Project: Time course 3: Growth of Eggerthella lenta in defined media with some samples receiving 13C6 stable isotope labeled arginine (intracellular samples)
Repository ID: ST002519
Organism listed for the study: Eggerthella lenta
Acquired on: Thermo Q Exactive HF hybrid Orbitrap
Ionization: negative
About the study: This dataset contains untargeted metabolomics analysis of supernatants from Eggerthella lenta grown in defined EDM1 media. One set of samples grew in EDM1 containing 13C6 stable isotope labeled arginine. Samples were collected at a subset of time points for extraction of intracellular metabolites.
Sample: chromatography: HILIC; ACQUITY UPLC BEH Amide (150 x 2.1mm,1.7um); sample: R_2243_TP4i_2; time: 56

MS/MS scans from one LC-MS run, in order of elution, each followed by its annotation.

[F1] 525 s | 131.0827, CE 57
(83.0615, 1) = C4H7N2- (CH4O2 lost), (85.0774, 1) = C4H9N2- (CH2O2 lost), (113.0723, 1) = C5H9N2O- (H2O lost), (114.0562, 1) = C5H8NO2- (NH3 lost), (131.0826, 100) = precursor
Assignment: The ion is C5H11N2O2-. Possibly formed in the source. (p = 1.00)

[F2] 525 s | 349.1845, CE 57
(131.0826, 100) = C5H11N2O2-, (174.0884, 72) = C6H12N3O3-
Assignment: The ion is C12H25N6O6-. (p = 0.98)

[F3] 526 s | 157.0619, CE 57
(63.0816, 4), (83.0614, 15) = C4H7N2- (C2H2O3 lost), (85.0767, 5) = C4H9N2- (C2O3 lost), (99.9254, 14), (114.0561, 100) = C5H8NO2- (HNCO lost), (114.0916, 6), (115.9208, 5), (129.0672, 5) = C5H9N2O2- (CO lost), (157.0619, 69) = precursor
Assignment: Likely formula C6H10N2O3 ([M-H]-, ion C6H9N2O3-). (p = 0.91).
Ranked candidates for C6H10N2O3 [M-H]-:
  2-oxo-1,3-diazepane-4-carboxylic acid, O=C1NCCCC(C(=O)O)N1: 0.18
  1-formamidopyrrolidine-2-carboxylic acid, O=CNN1CCCC1C(=O)O (in silico): 0.09
  5-amino-2-isocyanatopentanoic acid, NCCCC(N=C=O)C(=O)O: 0.06
  other: 0.67

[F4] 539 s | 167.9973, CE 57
(71.0140, 21) = C3H3O2- (H3NO3S lost), (80.9651, 100) = HO3S- (C3H5NO2 lost), (86.0246, 11) = C3H4NO2- (H2O3S lost), (167.9972, 57) = precursor
Assignment: Likely formula C3H7NO5S ([M-H]-, ion C3H6NO5S-). (p = 0.98).
Ranked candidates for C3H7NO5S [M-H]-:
  cysteic acid, NC(CS(=O)(=O)O)C(=O)O: 0.17
  other: 0.83

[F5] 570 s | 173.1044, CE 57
(131.0826, 100) = C5H11N2O2- (CH2N2 lost), (131.1072, 2), (156.0776, 3), (173.1043, 10) = precursor
Assignment: [M-H]- of C6H14N4O2: Arginine, NC(N)=NCCCC(N)C(=O)O. (p = 0.92).
Ranked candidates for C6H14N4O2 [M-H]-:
  Arginine, NC(N)=NCCCC(N)C(=O)O: 0.92
  other: 0.08

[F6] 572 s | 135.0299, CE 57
(75.0091, 100) = C2H3O3- (C2H4O2 lost), (75.0130, 19), (99.9254, 24), (117.8831, 20)
Assignment: The ion is C4H7O5-. (p = 1.00)

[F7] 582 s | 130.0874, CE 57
(51.0325, 6), (86.0612, 18) = C4H8NO- (C2H4O lost), (88.0404, 13) = C3H6NO2- (C3H6 lost), (112.0406, 9), (130.0875, 100) = precursor
Assignment: Likely formula C6H13NO2 ([M-H]-, ion C6H12NO2-). (p = 0.96).
Ranked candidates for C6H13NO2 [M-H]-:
  Leucine, CC(C)CC(N)C(=O)O: 0.14
  other: 0.86
